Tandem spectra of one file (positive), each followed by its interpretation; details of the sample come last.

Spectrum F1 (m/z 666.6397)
MAJOR [> 20 %]: 648.6286 [C42H82NO3+ (loss of H2O)]	298.2731 [C18H36NO2+]	280.2616	262.2521 [C18H32N+]. MINOR [≤ 20 %]: 630.6147	368.3889 [C24H50NO+]	316.2858	109.1013 [C8H13+]	95.0852 [C7H11+]	81.0699 [C6H9+].
Annotation: C42H84NO4+; most likely C42H83NO4 as [M+H]+. No structure assigned. Class: Sphingolipids. Confidence 0.96. Elutes at 7.2 min.

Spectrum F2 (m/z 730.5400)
MAJOR [> 20 %]: 618.4562	601.5156	573.4882 [C37H65O4+]	184.0731 [C5H15NO4P+]	134.9815	109.1012 [C8H13+]	95.0854 [C7H11+]	93.0696 [C7H9+]	81.0700 [C6H9+]	79.0545 [C6H7+].
Annotation: phosphatidylcholine; PC 32:2; C40H76NO8P; [M+H]+. Only the total of carbons and double bonds is known. Elutes at 7.7 min.

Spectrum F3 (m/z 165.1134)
MAJOR [> 20 %]: 165.1136 [C8H13N4+ (precursor)]	148.0867 [C8H10N3+ (loss of NH3)]	124.0868 [C6H10N3+ (loss of C2H3N)]	107.0602 [C6H7N2+ (loss of C2H6N2)]	83.0604 [C4H7N2+ (loss of C4H6N2)]. MINOR [≤ 20 %]: 123.0915.
Annotation: Composition C8H13N4+; not identified further. Confidence 1.00. Elutes at 7.7 min.

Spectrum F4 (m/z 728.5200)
MAJOR [> 20 %]: 184.0732 [C5H15NO4P+]. MINOR [≤ 20 %]: 599.5018 [C39H67O4+]	124.9996 [C2H6O4P+]	121.1013	109.1011	95.0856 [C7H11+]	93.0699 [C7H9+]	86.0965 [C5H12N+]	81.0701 [C6H9+]	79.0543.
Annotation: PC 32:3, C40H74NO8P, [M+H]+; phosphatidylcholine by its class-specific fragments. Elutes at 7.7 min.

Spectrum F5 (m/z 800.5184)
MAJOR [> 20 %]: 741.4417	617.4534	146.9816 [C2H5NaO4P+]	86.0965 [C5H12N+]. MINOR [≤ 20 %]: 800.5181 [C44H76NNaO8P+ (precursor)]	184.0731	121.1016 [C9H13+]	95.0857 [C7H11+]	93.0698 [C7H9+]	79.0543 [C6H7+].
Annotation: C44H76NNaO8P+; most likely C44H76NO8P as [M+Na]+. No structure assigned. Class: Glycerophospholipids. Confidence 0.95. Elutes at 7.7 min.

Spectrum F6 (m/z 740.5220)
MAJOR [> 20 %]: 599.5023 [C39H67O4+]	184.0732 [C5H15NO4P+]	95.0855 [C7H11+]	81.0700 [C6H9+]. MINOR [≤ 20 %]: 135.1166 [C10H15+]	121.1010 [C9H13+]	109.1011 [C8H13+]	107.0854 [C8H11+]	93.0699 [C7H9+]	86.0965 [C5H12N+].
Annotation: Composition C41H75NO8P+; not identified further. Class: Glycerophospholipids. Confidence 1.00. Elutes at 7.7 min.

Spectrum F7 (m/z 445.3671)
MAJOR [> 20 %]: 417.3727 [C28H49O2+ (loss of CO)]	151.0753 [C9H11O2+]	139.0752 [C8H11O2+]	137.0595 [C8H9O2+]	107.0855 [C8H11+]	97.1012 [C7H13+]	95.0854 [C7H11+]	93.0698 [C7H9+]	83.0856 [C6H11+]	81.0701 [C6H9+].
Annotation: Composition C29H49O3+; not identified further. Confidence 0.98. Elutes at 7.0 min.

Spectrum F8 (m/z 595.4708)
MAJOR [> 20 %]: 595.4717 [C39H63O4+ (precursor)]	121.1012 [C9H13+]	119.0854 [C9H11+]	109.1011 [C8H13+]	107.0853 [C8H11+]	95.0855 [C7H11+]	93.0698 [C7H9+]	91.0543 [C7H7+]	81.0701 [C6H9+]	79.0544 [C6H7+].
Annotation: Composition C39H63O4+; not identified further. Class: Glycerolipids. Confidence 1.00. Elutes at 7.7 min.

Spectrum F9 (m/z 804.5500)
MAJOR [> 20 %]: 804.5498 [C44H80NNaO8P+ (precursor)]	745.4747 [C41H71NaO8P+ (loss of C3H9N)]	621.4828	146.9816 [C2H5NaO4P+]	86.0965 [C5H12N+]. MINOR [≤ 20 %]: 599.5029	184.0731	121.1010 [C9H13+]	95.0856 [C7H11+]	81.0701 [C6H9+].
Annotation: C44H80NNaO8P+; most likely C44H80NO8P as [M+Na]+. No structure assigned. Confidence 0.93. Elutes at 7.7 min.

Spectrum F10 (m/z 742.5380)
MAJOR [> 20 %]: 573.4879 [C37H65O4+]	184.0733 [C5H15NO4P+]	170.0573 [C4H13NO4P+]	95.0856 [C7H11+]. MINOR [≤ 20 %]: 121.1009 [C9H13+]	109.1012 [C8H13+]	107.0853 [C8H11+]	93.0698 [C7H9+]	81.0701 [C6H9+]	79.0544 [C6H7+].
Annotation: Composition C41H77NO8P+; not identified further. Class: Glycerophospholipids. Confidence 0.92. Elutes at 7.7 min.

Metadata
Source: Cucumis melo
Acquired on: Q Exactive
Preparation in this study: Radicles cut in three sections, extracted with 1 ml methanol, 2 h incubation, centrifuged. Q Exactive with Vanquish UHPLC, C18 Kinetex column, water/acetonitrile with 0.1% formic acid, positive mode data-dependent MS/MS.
Sample: extract: methanol; material: radicle section (root); time: 5 days after seed treatment; treatment: Bacillus subtilis tasA mutant; root section: inicio
Data set: Roots metabolome analysis bacteria
Keywords: roots, muskmelon, bacillus subtilis, pgp
Repository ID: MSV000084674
